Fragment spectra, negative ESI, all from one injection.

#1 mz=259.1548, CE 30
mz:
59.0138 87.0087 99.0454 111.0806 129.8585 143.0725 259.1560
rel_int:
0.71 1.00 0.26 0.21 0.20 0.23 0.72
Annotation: Fragment formulas: 99.0454 C5H7O2-, 87.0087 C3H3O3-, 59.0138 C2H3O2-. The ion is C13H23O5-. RT = 27.0 min

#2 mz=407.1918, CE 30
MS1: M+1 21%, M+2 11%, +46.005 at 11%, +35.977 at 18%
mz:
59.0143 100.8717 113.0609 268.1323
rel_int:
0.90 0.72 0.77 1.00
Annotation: Fragment formulas: 113.0609 C6H9O2-, 59.0143 C2H3O2-. The ion is C18H31O10-. RT = 27.0 min

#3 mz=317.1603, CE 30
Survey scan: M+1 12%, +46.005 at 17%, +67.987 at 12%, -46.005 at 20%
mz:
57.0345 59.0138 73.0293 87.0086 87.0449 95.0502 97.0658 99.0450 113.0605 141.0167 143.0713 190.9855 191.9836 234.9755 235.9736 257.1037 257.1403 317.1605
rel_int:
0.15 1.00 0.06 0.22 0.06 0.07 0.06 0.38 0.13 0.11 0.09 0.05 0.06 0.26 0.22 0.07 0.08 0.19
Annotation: Main product ions: 143.0713 C7H11O3-, 113.0605 C6H9O2-, 99.0450 C5H7O2-, 87.0086 C3H3O3-, 59.0138 C2H3O2-, 57.0345 C3H5O-. Best ion formula, uncertain: C15H25O7-. RT = 27.0 min

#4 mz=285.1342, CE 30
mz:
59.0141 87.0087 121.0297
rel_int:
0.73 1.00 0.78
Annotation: Fragments: 121.0297 C7H5O2-, 87.0087 C3H3O3-, 59.0141 C2H3O2-. The ion is C14H21O6-. RT = 27.0 min

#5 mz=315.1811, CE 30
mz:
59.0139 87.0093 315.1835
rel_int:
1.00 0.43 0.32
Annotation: Assigned ions: 87.0093 C3H3O3-, 59.0139 C2H3O2-. The ion is C16H27O6-. RT = 27.0 min

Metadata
MS platform: Thermo Orbitrap ID-X Tribrid
Study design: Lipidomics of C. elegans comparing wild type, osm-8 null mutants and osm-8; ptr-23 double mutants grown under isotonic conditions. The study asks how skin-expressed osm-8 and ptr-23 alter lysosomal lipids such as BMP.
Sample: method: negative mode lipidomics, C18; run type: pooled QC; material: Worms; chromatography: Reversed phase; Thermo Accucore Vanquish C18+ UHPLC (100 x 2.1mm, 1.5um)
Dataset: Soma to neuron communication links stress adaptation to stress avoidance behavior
